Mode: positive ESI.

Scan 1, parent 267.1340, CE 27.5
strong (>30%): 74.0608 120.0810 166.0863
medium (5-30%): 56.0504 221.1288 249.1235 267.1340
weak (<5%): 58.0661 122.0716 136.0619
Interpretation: Level 2: H-Thr-Phe-OH | C13H18N2O4 | [M+H]+ | C(N)(C(=O)NC(Cc1ccccc1)C(=O)O)C(C)O.
Peak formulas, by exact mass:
  267.1340 precursor
  249.1235 C13H17N2O3+ (loss of H2O)
  221.1288 C12H17N2O2+ (loss of CH2O2)
  166.0863 C9H12NO2+ from *NC(Cc1ccccc1)C(=O)O
  120.0810 C8H10N+ phenylalanine immonium
  74.0608 C3H8NO+
  58.0661 C3H8N+
  56.0504 C3H6N+

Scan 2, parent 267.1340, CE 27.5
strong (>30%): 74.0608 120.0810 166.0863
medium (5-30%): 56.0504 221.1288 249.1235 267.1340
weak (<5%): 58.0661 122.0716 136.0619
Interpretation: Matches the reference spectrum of H-Thr-Phe-OH. Formula C13H18N2O4, ion [M+H]+, structure CC(O)C(N)C(=O)NC(Cc1ccccc1)C(=O)O.
Peak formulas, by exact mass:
  267.1340 precursor
  249.1235 C13H17N2O3+ (loss of H2O)
  221.1288 C12H17N2O2+ (loss of CH2O2)
  166.0863 C9H12NO2+ from *NC(Cc1ccccc1)C(=O)O
  120.0810 C8H10N+ phenylalanine immonium
  74.0608 C3H8NO+
  58.0661 C3H8N+
  56.0504 C3H6N+

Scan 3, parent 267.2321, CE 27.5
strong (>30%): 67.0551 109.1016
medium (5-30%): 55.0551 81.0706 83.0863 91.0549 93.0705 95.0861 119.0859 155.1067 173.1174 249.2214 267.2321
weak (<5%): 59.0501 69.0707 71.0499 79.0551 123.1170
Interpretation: Ion formula C17H31O2+; adduct and structure open. Estimated probability 1.00.
Peak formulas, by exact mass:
  267.2321 precursor
  249.2214 C17H29O+ (loss of H2O)
  155.1067 C9H15O2+
  123.1170 C9H15+
  119.0859 C9H11+
  109.1016 C8H13+
  95.0861 C7H11+
  93.0705 C7H9+
  91.0549 C7H7+
  83.0863 C6H11+
  81.0706 C6H9+
  79.0551 C6H7+
  71.0499 C4H7O+
  69.0707 C5H9+
  67.0551 C5H7+
  59.0501 C3H7O+
  55.0551 C4H7+

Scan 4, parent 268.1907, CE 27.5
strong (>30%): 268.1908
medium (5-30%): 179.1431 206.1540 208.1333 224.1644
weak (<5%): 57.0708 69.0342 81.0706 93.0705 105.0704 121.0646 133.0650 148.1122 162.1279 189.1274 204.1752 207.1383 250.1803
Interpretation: Ion formula C15H26NO3+; adduct and structure open. Estimated probability 1.00.
Peak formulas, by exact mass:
  268.1908 precursor
  250.1803 C15H24NO2+ (loss of H2O)
  224.1644 C13H22NO2+ (loss of C2H4O)
  208.1333 C12H18NO2+ (loss of C3H8O)
  207.1383 C13H19O2+ (loss of C2H7NO)
  206.1540 C13H20NO+ (loss of C2H6O2)
  204.1752 C14H22N+ (loss of CH2O2 + H2O)
  189.1274 C13H17O+ (loss of C2H9NO2)
  179.1431 C12H19O+ (loss of C3H7NO2)
  162.1279 C11H16N+
  148.1122 C10H14N+
  133.0650 C9H9O+
  121.0646 C8H9O+
  105.0704 C8H9+
  93.0705 C7H9+
  81.0706 C6H9+
  69.0342 C4H5O+

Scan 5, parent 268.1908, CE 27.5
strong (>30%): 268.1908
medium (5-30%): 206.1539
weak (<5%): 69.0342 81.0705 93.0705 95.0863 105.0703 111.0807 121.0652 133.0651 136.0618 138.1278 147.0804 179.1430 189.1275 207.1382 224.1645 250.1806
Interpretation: Ion formula C15H26NO3+; adduct and structure open. Estimated probability 1.00.
Peak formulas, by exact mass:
  268.1908 precursor
  250.1806 C15H24NO2+ (loss of H2O)
  224.1645 C13H22NO2+ (loss of C2H4O)
  207.1382 C13H19O2+ (loss of C2H7NO)
  206.1539 C13H20NO+ (loss of C2H6O2)
  189.1275 C13H17O+ (loss of C2H9NO2)
  179.1430 C12H19O+ (loss of C3H7NO2)
  147.0804 C10H11O+
  138.1278 C9H16N+
  133.0651 C9H9O+
  121.0652 C8H9O+
  111.0807 C7H11O+
  105.0703 C8H9+
  95.0863 C7H11+
  93.0705 C7H9+
  81.0705 C6H9+
  69.0342 C4H5O+

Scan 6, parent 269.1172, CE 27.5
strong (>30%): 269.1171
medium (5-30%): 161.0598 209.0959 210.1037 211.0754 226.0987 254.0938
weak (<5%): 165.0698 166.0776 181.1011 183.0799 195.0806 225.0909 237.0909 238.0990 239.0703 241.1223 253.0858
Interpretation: Ion formula C17H17O3+; adduct and structure open. Estimated probability 1.00.
Peak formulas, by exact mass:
  269.1171 precursor
  254.0938 C16H14O3+•
  253.0858 C16H13O3+ (loss of CH4)
  241.1223 C16H17O2+ (loss of CO)
  239.0703 C15H11O3+ (loss of C2H6)
  238.0990 C16H14O2+•
  237.0909 C16H13O2+ (loss of CH4O)
  226.0987 C15H14O2+•
  225.0909 C15H13O2+ (loss of C2H4O)
  211.0754 C14H11O2+ (loss of C3H6O)
  210.1037 C15H14O+•
  209.0959 C15H13O+ (loss of C2H4O2)
  195.0806 C14H11O+ (loss of C3H6O2)
  183.0799 C13H11O+ (loss of C4H6O2)
  181.1011 C14H13+ (loss of C3H4O3)
  166.0776 C13H10+•
  165.0698 C13H9+
  161.0598 C10H9O2+

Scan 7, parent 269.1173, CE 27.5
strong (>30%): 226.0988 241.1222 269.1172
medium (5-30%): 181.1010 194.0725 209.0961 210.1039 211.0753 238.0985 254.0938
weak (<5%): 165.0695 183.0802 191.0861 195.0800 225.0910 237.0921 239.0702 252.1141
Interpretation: Ion formula C17H17O3+; adduct and structure open. Estimated probability 1.00.
Peak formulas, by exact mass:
  269.1172 precursor
  254.0938 C16H14O3+•
  241.1222 C16H17O2+ (loss of CO)
  239.0702 C15H11O3+ (loss of C2H6)
  237.0921 C16H13O2+ (loss of CH4O)
  226.0988 C15H14O2+•
  225.0910 C15H13O2+ (loss of C2H4O)
  211.0753 C14H11O2+ (loss of C3H6O)
  210.1039 C15H14O+•
  209.0961 C15H13O+ (loss of C2H4O2)
  195.0800 C14H11O+ (loss of C3H6O2)
  194.0725 C14H10O+•
  191.0861 C15H11+ (loss of C2H6O3)
  183.0802 C13H11O+ (loss of C4H6O2)
  181.1010 C14H13+ (loss of C3H4O3)
  165.0695 C13H9+

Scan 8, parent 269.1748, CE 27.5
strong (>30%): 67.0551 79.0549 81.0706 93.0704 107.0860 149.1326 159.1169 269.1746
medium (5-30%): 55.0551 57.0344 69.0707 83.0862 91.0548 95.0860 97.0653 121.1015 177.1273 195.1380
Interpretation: Ion formula C15H25O4+; adduct and structure open. Estimated probability 1.00.
Peak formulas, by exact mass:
  269.1746 precursor
  195.1380 C12H19O2+ (loss of C3H6O2)
  177.1273 C12H17O+ (loss of C3H8O3)
  159.1169 C12H15+
  149.1326 C11H17+
  121.1015 C9H13+
  107.0860 C8H11+
  97.0653 C6H9O+
  95.0860 C7H11+
  93.0704 C7H9+
  91.0548 C7H7+
  83.0862 C6H11+
  81.0706 C6H9+
  79.0549 C6H7+
  69.0707 C5H9+
  67.0551 C5H7+
  57.0344 C3H5O+
  55.0551 C4H7+

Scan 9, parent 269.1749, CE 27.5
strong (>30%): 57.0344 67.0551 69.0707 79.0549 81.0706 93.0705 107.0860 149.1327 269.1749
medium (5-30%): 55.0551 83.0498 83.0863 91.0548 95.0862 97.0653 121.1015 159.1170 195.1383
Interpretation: Ion formula C15H25O4+; adduct and structure open. Estimated probability 1.00.
Peak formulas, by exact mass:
  269.1749 precursor
  195.1383 C12H19O2+ (loss of C3H6O2)
  159.1170 C12H15+
  149.1327 C11H17+
  121.1015 C9H13+
  107.0860 C8H11+
  97.0653 C6H9O+
  95.0862 C7H11+
  93.0705 C7H9+
  91.0548 C7H7+
  83.0863 C6H11+
  83.0498 C5H7O+
  81.0706 C6H9+
  79.0549 C6H7+
  69.0707 C5H9+
  67.0551 C5H7+
  57.0344 C3H5O+
  55.0551 C4H7+

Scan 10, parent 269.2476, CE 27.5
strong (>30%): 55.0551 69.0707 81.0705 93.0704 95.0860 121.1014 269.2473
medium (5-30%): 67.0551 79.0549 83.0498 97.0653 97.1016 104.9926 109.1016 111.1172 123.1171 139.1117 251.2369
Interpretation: Ion formula C17H33O2+; adduct and structure open. Estimated probability 1.00.
Peak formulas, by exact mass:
  269.2473 precursor
  251.2369 C17H31O+ (loss of H2O)
  139.1117 C9H15O+
  123.1171 C9H15+
  121.1014 C9H13+
  111.1172 C8H15+
  109.1016 C8H13+
  97.1016 C7H13+
  97.0653 C6H9O+
  95.0860 C7H11+
  93.0704 C7H9+
  83.0498 C5H7O+
  81.0705 C6H9+
  79.0549 C6H7+
  69.0707 C5H9+
  67.0551 C5H7+
  55.0551 C4H7+

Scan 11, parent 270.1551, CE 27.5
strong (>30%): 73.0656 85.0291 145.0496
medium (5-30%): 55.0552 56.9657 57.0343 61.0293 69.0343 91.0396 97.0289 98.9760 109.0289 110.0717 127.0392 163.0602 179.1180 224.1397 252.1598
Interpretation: Likely formula C10H20O7 ([M+NH4]+, ion C10H24NO7+). Estimated probability 0.96.
Peak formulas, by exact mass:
  145.0496 C6H9O4+
  127.0392 C6H7O3+
  109.0289 C6H5O2+
  97.0289 C5H5O2+
  91.0396 C3H7O3+
  85.0291 C4H5O2+
  73.0656 C4H9O+
  69.0343 C4H5O+
  61.0293 C2H5O2+
  57.0343 C3H5O+
  55.0552 C4H7+
Structure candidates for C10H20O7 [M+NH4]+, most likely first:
  2,3-Butanediol glucoside, CC(O)C(C)OC1OC(CO)C(O)C(O)C1O: 8%
  2-(3-hydroxybutoxy)-6-(hydroxymethyl)oxane-3,4,5-triol, CC(O)CCOC1OC(CO)C(O)C(O)C1O: 5%
  none of these: 87%

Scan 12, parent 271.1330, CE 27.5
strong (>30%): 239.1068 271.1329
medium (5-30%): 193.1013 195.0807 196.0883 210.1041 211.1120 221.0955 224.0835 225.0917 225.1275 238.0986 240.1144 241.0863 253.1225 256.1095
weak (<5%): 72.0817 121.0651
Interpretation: Ion formula C17H19O3+; adduct and structure open. Estimated probability 0.99.
Peak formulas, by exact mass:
  271.1329 precursor
  256.1095 C16H16O3+•
  253.1225 C17H17O2+ (loss of H2O)
  241.0863 C15H13O3+ (loss of C2H6)
  240.1144 C16H16O2+•
  239.1068 C16H15O2+ (loss of CH4O)
  238.0986 C16H14O2+•
  225.1275 C16H17O+ (loss of CH2O2)
  225.0917 C15H13O2+ (loss of C2H6O)
  224.0835 C15H12O2+•
  221.0955 C16H13O+ (loss of CH6O2)
  211.1120 C15H15O+ (loss of C2H4O2)
  210.1041 C15H14O+•
  196.0883 C14H12O+•
  195.0807 C14H11O+ (loss of C3H8O2)
  193.1013 C15H13+ (loss of C2H6O3)
  121.0651 C8H9O+

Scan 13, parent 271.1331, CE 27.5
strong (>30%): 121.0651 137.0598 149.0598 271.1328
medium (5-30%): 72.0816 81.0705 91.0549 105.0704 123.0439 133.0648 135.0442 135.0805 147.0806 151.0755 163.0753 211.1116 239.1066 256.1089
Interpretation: Likely formula C17H18O3 ([M+H]+, ion C17H19O3+). Estimated probability 0.84.
Peak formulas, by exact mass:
  271.1328 precursor
  256.1089 C16H16O3+•
  239.1066 C16H15O2+ (loss of CH4O)
  211.1116 C15H15O+ (loss of C2H4O2)
  163.0753 C10H11O2+
  151.0755 C9H11O2+
  149.0598 C9H9O2+
  147.0806 C10H11O+
  137.0598 C8H9O2+
  135.0805 C9H11O+
  135.0442 C8H7O2+
  133.0648 C9H9O+
  123.0439 C7H7O2+
  121.0651 C8H9O+
  105.0704 C8H9+
  91.0549 C7H7+
  81.0705 C6H9+

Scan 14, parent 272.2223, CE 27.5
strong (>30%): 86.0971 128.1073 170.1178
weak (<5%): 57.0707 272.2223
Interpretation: Likely formula C15H29NO3 ([M+H]+, ion C15H30NO3+). Likely class: Carboxylic acids and derivatives. Estimated probability 0.99.
Peak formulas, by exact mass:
  272.2223 precursor
  170.1178 C9H16NO2+
  128.1073 C7H14NO+
  86.0971 C5H12N+
  57.0707 C4H9+

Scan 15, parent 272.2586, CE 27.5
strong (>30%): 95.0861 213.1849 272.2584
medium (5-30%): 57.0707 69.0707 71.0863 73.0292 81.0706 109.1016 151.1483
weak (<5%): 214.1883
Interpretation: Likely formula C16H34NO2 ([M]+, ion C16H34NO2+). Estimated probability 0.98.
Peak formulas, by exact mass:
  272.2584 precursor
  213.1849 C13H25O2+ (loss of C3H9N)
  109.1016 C8H13+
  95.0861 C7H11+
  81.0706 C6H9+
  73.0292 C3H5O2+
  71.0863 C5H11+
  69.0707 C5H9+
  57.0707 C4H9+

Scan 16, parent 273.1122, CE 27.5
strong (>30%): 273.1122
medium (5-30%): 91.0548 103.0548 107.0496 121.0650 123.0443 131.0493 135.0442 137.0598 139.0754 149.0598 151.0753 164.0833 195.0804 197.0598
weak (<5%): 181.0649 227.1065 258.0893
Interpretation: Ion formula C16H17O4+; adduct and structure open. Estimated probability 1.00.
Peak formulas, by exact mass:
  273.1122 precursor
  258.0893 C15H14O4+•
  227.1065 C15H15O2+ (loss of CH2O2)
  197.0598 C13H9O2+ (loss of C3H8O2)
  195.0804 C14H11O+ (loss of C2H6O3)
  181.0649 C13H9O+ (loss of C3H8O3)
  164.0833 C10H12O2+•
  151.0753 C9H11O2+
  149.0598 C9H9O2+
  139.0754 C8H11O2+
  137.0598 C8H9O2+
  135.0442 C8H7O2+
  131.0493 C9H7O+
  123.0443 C7H7O2+
  121.0650 C8H9O+
  107.0496 C7H7O+
  103.0548 C8H7+
  91.0548 C7H7+

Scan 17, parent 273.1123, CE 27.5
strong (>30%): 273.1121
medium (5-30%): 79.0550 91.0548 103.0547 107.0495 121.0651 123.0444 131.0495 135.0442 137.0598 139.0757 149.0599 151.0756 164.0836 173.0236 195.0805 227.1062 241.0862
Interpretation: Ion formula C16H17O4+; adduct and structure open. Estimated probability 1.00.
Peak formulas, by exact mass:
  273.1121 precursor
  241.0862 C15H13O3+ (loss of CH4O)
  227.1062 C15H15O2+ (loss of CH2O2)
  195.0805 C14H11O+ (loss of C2H6O3)
  164.0836 C10H12O2+•
  151.0756 C9H11O2+
  149.0599 C9H9O2+
  139.0757 C8H11O2+
  137.0598 C8H9O2+
  135.0442 C8H7O2+
  131.0495 C9H7O+
  123.0444 C7H7O2+
  121.0651 C8H9O+
  107.0495 C7H7O+
  103.0547 C8H7+
  91.0548 C7H7+
  79.0550 C6H7+

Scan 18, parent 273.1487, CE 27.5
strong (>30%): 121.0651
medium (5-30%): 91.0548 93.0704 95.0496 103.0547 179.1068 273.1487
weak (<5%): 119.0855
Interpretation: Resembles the [M+H]+ spectrum of Batatasin V (COc1cc(CCc2ccccc2O)cc(OC)c1OC, m/z 289.1434); the precursor differs by -O. So [M+H]+ of C17H20O3. Most simply one oxygen fewer (a deoxy form), position undetermined. The link is tentative.
Peak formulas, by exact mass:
  273.1487 precursor
  179.1068 C11H15O2+ (loss of C6H6O)
  121.0651 C8H9O+
  103.0547 C8H7+
  95.0496 C6H7O+
  93.0704 C7H9+
  91.0548 C7H7+

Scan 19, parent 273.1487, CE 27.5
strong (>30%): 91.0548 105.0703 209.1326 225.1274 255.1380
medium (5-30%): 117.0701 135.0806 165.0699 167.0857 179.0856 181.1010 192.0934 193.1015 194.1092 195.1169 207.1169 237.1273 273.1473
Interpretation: Ion formula C17H21O3+; adduct and structure open. Estimated probability 1.00.
Peak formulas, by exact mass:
  273.1473 precursor
  255.1380 C17H19O2+ (loss of H2O)
  237.1273 C17H17O+ (loss of 2 H2O)
  225.1274 C16H17O+ (loss of CH4O2)
  209.1326 C16H17+ (loss of CH2O2 + H2O)
  207.1169 C16H15+ (loss of CH6O3)
  195.1169 C15H15+ (loss of C2H6O3)
  194.1092 C15H14+•
  193.1015 C15H13+ (loss of C2H8O3)
  192.0934 C15H12+•
  181.1010 C14H13+ (loss of C3H8O3)
  179.0856 C14H11+ (loss of C3H10O3)
  167.0857 C13H11+
  135.0806 C9H11O+
  117.0701 C9H9+
  105.0703 C8H9+
  91.0548 C7H7+

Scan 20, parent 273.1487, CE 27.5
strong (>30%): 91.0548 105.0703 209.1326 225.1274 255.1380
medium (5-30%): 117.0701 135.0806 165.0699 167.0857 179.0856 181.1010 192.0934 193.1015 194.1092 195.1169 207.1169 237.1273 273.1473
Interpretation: Ion formula C17H21O3+; adduct and structure open. Estimated probability 1.00.
Peak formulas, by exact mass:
  273.1473 precursor
  255.1380 C17H19O2+ (loss of H2O)
  237.1273 C17H17O+ (loss of 2 H2O)
  225.1274 C16H17O+ (loss of CH4O2)
  209.1326 C16H17+ (loss of CH2O2 + H2O)
  207.1169 C16H15+ (loss of CH6O3)
  195.1169 C15H15+ (loss of C2H6O3)
  194.1092 C15H14+•
  193.1015 C15H13+ (loss of C2H8O3)
  192.0934 C15H12+•
  181.1010 C14H13+ (loss of C3H8O3)
  179.0856 C14H11+ (loss of C3H10O3)
  167.0857 C13H11+
  135.0806 C9H11O+
  117.0701 C9H9+
  105.0703 C8H9+
  91.0548 C7H7+

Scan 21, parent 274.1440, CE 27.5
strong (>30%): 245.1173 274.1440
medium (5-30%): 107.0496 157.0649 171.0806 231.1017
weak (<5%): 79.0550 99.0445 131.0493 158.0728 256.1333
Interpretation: Ion formula C16H20NO3+; adduct and structure open. Estimated probability 0.99.
Peak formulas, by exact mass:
  274.1440 precursor
  245.1173 C15H17O3+ (loss of CH3N)
  231.1017 C14H15O3+ (loss of C2H5N)
  171.0806 C12H11O+
  157.0649 C11H9O+
  107.0496 C7H7O+

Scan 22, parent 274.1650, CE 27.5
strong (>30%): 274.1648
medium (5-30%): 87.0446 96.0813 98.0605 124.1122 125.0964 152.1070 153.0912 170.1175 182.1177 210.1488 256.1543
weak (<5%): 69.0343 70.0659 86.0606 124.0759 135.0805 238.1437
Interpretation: Likely formula C13H23NO5 ([M+H]+, ion C13H24NO5+). Estimated probability 0.84.
Peak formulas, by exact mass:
  274.1648 precursor
  256.1543 C13H22NO4+ (loss of H2O)
  238.1437 C13H20NO3+ (loss of 2 H2O)
  210.1488 C12H20NO2+ (loss of CH2O2 + H2O)
  182.1177 C10H16NO2+ (loss of C3H8O3)
  170.1175 C9H16NO2+
  153.0912 C9H13O2+
  152.1070 C9H14NO+
  135.0805 C9H11O+
  125.0964 C8H13O+
  124.1122 C8H14N+
  124.0759 C7H10NO+
  98.0605 C5H8NO+
  96.0813 C6H10N+
  87.0446 C4H7O2+
  86.0606 C4H8NO+
  70.0659 C4H8N+
  69.0343 C4H5O+

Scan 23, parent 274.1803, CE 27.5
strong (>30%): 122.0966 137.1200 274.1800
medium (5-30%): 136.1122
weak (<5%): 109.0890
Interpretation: Likely formula C17H23NO2 ([M+H]+, ion C17H24NO2+). Estimated probability 0.73.
Peak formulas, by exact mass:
  274.1800 precursor
  136.1122 C9H14N+
  122.0966 C8H12N+

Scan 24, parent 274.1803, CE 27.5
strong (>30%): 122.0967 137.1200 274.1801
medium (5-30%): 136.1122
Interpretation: Likely formula C17H23NO2 ([M+H]+, ion C17H24NO2+). Estimated probability 0.73.
Peak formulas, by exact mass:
  274.1801 precursor
  136.1122 C9H14N+
  122.0967 C8H12N+

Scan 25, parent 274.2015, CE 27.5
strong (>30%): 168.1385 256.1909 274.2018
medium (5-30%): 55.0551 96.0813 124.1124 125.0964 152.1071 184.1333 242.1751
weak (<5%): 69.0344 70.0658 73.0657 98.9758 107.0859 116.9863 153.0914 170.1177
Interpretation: Best ion formula, uncertain: C14H28NO4+. Estimated probability 0.89.
Peak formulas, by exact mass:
  274.2018 precursor
  256.1909 C14H26NO3+ (loss of H2O)
  242.1751 C13H24NO3+ (loss of CH4O)
  184.1333 C10H18NO2+ (loss of C4H10O2)
  170.1177 C9H16NO2+
  168.1385 C10H18NO+
  125.0964 C8H13O+
  124.1124 C8H14N+
  107.0859 C8H11+
  96.0813 C6H10N+
  73.0657 C4H9O+
  70.0658 C4H8N+
  69.0344 C4H5O+
  55.0551 C4H7+

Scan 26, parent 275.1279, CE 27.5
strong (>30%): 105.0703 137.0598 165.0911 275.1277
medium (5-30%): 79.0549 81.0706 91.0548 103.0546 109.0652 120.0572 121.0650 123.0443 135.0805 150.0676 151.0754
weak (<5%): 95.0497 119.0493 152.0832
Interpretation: Likely formula C16H18O4 ([M+H]+, ion C16H19O4+). Estimated probability 0.99.
Peak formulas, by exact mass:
  275.1277 precursor
  165.0911 C10H13O2+
  151.0754 C9H11O2+
  137.0598 C8H9O2+
  135.0805 C9H11O+
  123.0443 C7H7O2+
  121.0650 C8H9O+
  109.0652 C7H9O+
  105.0703 C8H9+
  103.0546 C8H7+
  95.0497 C6H7O+
  91.0548 C7H7+
  81.0706 C6H9+
  79.0549 C6H7+

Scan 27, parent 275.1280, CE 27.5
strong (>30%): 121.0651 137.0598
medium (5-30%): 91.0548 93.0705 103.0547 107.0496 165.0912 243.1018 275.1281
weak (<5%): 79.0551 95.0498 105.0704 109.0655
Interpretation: Likely formula C16H18O4 ([M+H]+, ion C16H19O4+). Estimated probability 0.95.
Peak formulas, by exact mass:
  275.1281 precursor
  243.1018 C15H15O3+ (loss of CH4O)
  165.0912 C10H13O2+
  137.0598 C8H9O2+
  121.0651 C8H9O+
  107.0496 C7H7O+
  103.0547 C8H7+
  95.0498 C6H7O+
  93.0705 C7H9+
  91.0548 C7H7+

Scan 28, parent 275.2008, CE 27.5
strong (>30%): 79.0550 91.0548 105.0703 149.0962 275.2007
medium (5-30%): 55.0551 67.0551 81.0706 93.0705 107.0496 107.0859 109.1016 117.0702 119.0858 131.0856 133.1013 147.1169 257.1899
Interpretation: Ion formula C18H27O2+; adduct and structure open. Likely class: Fatty Acyls. Estimated probability 1.00.
Peak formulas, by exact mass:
  275.2007 precursor
  257.1899 C18H25O+ (loss of H2O)
  149.0962 C10H13O+
  147.1169 C11H15+
  133.1013 C10H13+
  131.0856 C10H11+
  119.0858 C9H11+
  117.0702 C9H9+
  109.1016 C8H13+
  107.0859 C8H11+
  107.0496 C7H7O+
  105.0703 C8H9+
  93.0705 C7H9+
  91.0548 C7H7+
  81.0706 C6H9+
  79.0550 C6H7+
  67.0551 C5H7+
  55.0551 C4H7+

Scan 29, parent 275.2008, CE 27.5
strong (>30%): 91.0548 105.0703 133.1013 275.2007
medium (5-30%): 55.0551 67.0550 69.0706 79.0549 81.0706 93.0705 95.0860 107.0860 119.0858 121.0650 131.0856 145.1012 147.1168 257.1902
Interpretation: Ion formula C18H27O2+; adduct and structure open. Likely class: Fatty Acyls. Estimated probability 1.00.
Peak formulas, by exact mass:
  275.2007 precursor
  257.1902 C18H25O+ (loss of H2O)
  147.1168 C11H15+
  145.1012 C11H13+
  133.1013 C10H13+
  131.0856 C10H11+
  121.0650 C8H9O+
  119.0858 C9H11+
  107.0860 C8H11+
  105.0703 C8H9+
  95.0860 C7H11+
  93.0705 C7H9+
  91.0548 C7H7+
  81.0706 C6H9+
  79.0549 C6H7+
  69.0706 C5H9+
  67.0550 C5H7+
  55.0551 C4H7+

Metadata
Study organism: Stemona japonica
Instrument: Q Exactive
Project: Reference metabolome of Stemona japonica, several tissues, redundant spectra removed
